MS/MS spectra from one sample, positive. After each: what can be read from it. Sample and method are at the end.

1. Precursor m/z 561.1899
561.1899 1.000 precursor
340.1003 0.741
244.0792 0.306 C8H15NNaO6+
489.1685 0.227
250.0687 0.221 C10H13NNaO5+
125.0206 0.178 C4H6NaO3+
148.0375 0.111 C6H7NNaO2+
341.1021 0.086
268.0784 0.085 C10H15NNaO6+
226.0670 0.064
471.1572 0.064 C18H28N2NaO11+
490.1695 0.064
543.1790 0.052 C21H32N2NaO13+
136.0621 0.045
460.1407 0.037 C17H27NNaO12+
126.0543 0.034 C6H8NO2+
129.1020 0.033 C6H13N2O+
358.1100 0.032 C13H21NNaO9+
388.1185 0.026
245.0793 0.026
113.0206 0.025
491.1712 0.024
190.0449 0.022
168.0658 0.021
269.0819 0.021
251.0750 0.020
461.1474 0.017
544.1871 0.017
150.0570 0.017
472.1690 0.017
138.0525 0.016
227.0721 0.016
Assignment: Likely formula C21H34N2O14 ([M+Na]+, ion C21H34N2NaO14+). Likely class: Organooxygen compounds. Estimated probability 0.99. Observed at 0.6 min.
Structure candidates for C21H34N2O14 [M+Na]+, most likely first: CC(=O)NC1C(O)OC(CO)C(OC2OC(COC(C)=O)C(O)C(OC(C)C(=O)O)C2NC(C)=O)C1O (in silico): 0.13; (NAG)(DAM)-None, CC(=O)NC1C(OC2C(COC(C)=O)OC(O)C(NC(C)=O)C2OC(C)C(=O)O)OC(CO)C(O)C1O: 0.12; (DAG)(NAM)-None, CC(=O)NC1C(OC2C(CO)OC(O)C(NC(C)=O)C2OC(C)C(=O)O)OC(COC(C)=O)C(O)C1O: 0.04; something else: 0.71

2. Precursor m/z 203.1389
84.0809 1.000 C5H10N+
130.0842 0.299
129.1049 0.210
120.0789 0.154
86.0940 0.127
110.0686 0.121
144.0775 0.113
91.0530 0.110
112.0759 0.110 C6H10NO+
126.0508 0.096
117.0609 0.091
83.0621 0.086
101.1049 0.084
150.9768 0.074
99.0223 0.074
104.0625 0.074
85.0632 0.072
118.0631 0.072
170.9960 0.065
85.0397 0.065 C3H5N2O+
108.0812 0.063 C7H10N+
130.0625 0.062
107.0503 0.061
114.0301 0.061
85.0835 0.060
192.0957 0.060
93.0720 0.058
176.9899 0.058
114.9532 0.057
201.0274 0.057
114.0916 0.056 C6H12NO+
123.0449 0.056
165.9877 0.056
105.0687 0.056
136.0714 0.056
143.9755 0.056
Assignment: The ion is C9H19N2O3+. Likely class: Carboxylic acids and derivatives. Estimated probability 0.95. Observed at 0.7 min.
Structure candidates for C9H18N2O3 [M+H]+, most likely first: N6-Propionyl-lysine, CCC(=O)NCCCCC(N)C(=O)O: 0.07; 6-amino-2-(propanoylamino)hexanoic acid, CCC(=O)NC(CCCCN)C(=O)O (in silico): 0.06; something else: 0.87

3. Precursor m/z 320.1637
129.1021 1.000 C6H13N2O+
118.0855 0.850 C5H12NO2+
189.1236 0.734 C8H17N2O3+
84.0818 0.583
139.0867 0.289 C7H11N2O+
130.0866 0.235 C6H12NO2+
126.0895 0.230
104.0490 0.229 C7H6N+
147.1132 0.211 C6H15N2O2+
144.0676 0.187 C9H8N2+•
130.1084 0.159
115.0865 0.155 C5H11N2O+
120.0790 0.150
201.1227 0.150 C9H17N2O3+
167.0951 0.141
110.0743 0.127
254.1487 0.122 C12H20N3O3+
84.0421 0.118
138.0577 0.115 C4H12NO2S+
230.1427 0.114
141.0669 0.112
185.0995 0.109 C10H17OS+
115.0206 0.108 C5H7OS+
209.1288 0.106 C11H17N2O2+
247.1087 0.104
128.0405 0.102
166.0466 0.102
199.0846 0.099
272.1589 0.099 C12H22N3O4+
157.9833 0.097
161.0916 0.097 C6H13N2O3+
102.0543 0.095 C4H8NO2+
122.0700 0.095
112.0742 0.094
172.0942 0.094
240.1354 0.094
Assignment: Likely formula C13H25N3O4S ([M+H]+, ion C13H26N3O4S+). Likely class: Carboxylic acids and derivatives. Estimated probability 0.91. Observed at 0.7 min.

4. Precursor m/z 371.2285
197.1285 1.000 C10H17N2O2+
130.0864 0.728 C6H12NO2+
371.2277 0.692 precursor
84.0824 0.475
129.0660 0.462 C5H9N2O2+
129.1012 0.454 C6H13N2O+
147.1123 0.383 C6H15N2O2+
86.0965 0.321 C5H12N+
118.0846 0.230
84.0434 0.225 C4H6NO+
140.0674 0.201
156.0421 0.186
242.0341 0.184
198.1292 0.167
225.1212 0.133
169.1346 0.125
110.0690 0.124
257.1584 0.117
131.0879 0.113
140.0018 0.109
152.0717 0.105
186.0832 0.095
270.1824 0.093
254.1585 0.090
353.2162 0.088 C17H29N4O4+
97.0312 0.085
173.1263 0.083
98.0605 0.082 C5H8NO+
116.0682 0.082
242.1881 0.082
230.0312 0.081
207.1214 0.080
224.0230 0.078
130.0517 0.076
200.0241 0.076
182.0108 0.076
Assignment: The ion is C17H31N4O5+. Estimated probability 0.99. Observed at 0.7 min.

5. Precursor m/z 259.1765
158.0921 1.000 C6H12N3O2+
116.0705 0.702 C5H10NO2+
175.1186 0.565 C6H15N4O2+
200.1272 0.490 C10H18NO3+
259.1767 0.407 precursor
112.0861 0.380 C5H10N3+
130.0976 0.365 C5H12N3O+
115.0871 0.208 C5H11N2O+
242.1498 0.156 C11H20N3O3+
199.1429 0.140 C10H19N2O2+
156.1389 0.117 C9H18NO+
201.1338 0.107 C8H17N4O2+
110.0718 0.106 C5H8N3+
98.0581 0.092
141.0660 0.090 C6H9N2O2+
114.1031 0.087 C5H12N3+
117.0742 0.085
159.0938 0.085
102.0919 0.084 C5H12NO+
120.0813 0.078 C8H10N+
113.0867 0.074
84.0816 0.069 C5H10N+
241.1703 0.067
176.1203 0.060
154.1223 0.057 C9H16NO+
182.1181 0.056 C10H16NO2+
97.0809 0.052
137.0493 0.049
113.0687 0.047
133.0953 0.047
164.0827 0.045
143.0819 0.044 C6H11N2O2+
224.1395 0.041 C11H18N3O2+
199.0762 0.041
196.1439 0.039
202.1317 0.036
Assignment: Likely formula C11H22N4O3 ([M+H]+, ion C11H23N4O3+). Likely class: Carboxylic acids and derivatives. Estimated probability 0.97. Observed at 0.8 min.
Structure candidates for C11H22N4O3 [M+H]+, most likely first: Arg-C5:0, CCCCC(=O)NC(CCCNC(=N)N)C(=O)O (in silico): 0.12; CC(C)CC(=O)NC(CCCNC(=N)N)C(=O)O (in silico): 0.06; something else: 0.82

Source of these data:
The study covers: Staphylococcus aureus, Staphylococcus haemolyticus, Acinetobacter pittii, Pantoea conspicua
Acquired on: maXis
Preparation in this study: 50% MeOH extraction of bacterial isolates; C18 reversed-phase UHPLC, Bruker maXis Impact QTOF, positive mode LC-MS/MS, 5 uL injection.
Method: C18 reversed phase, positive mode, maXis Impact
Extract: 50% methanol
Dataset: Metabolome vs Metagenome Project
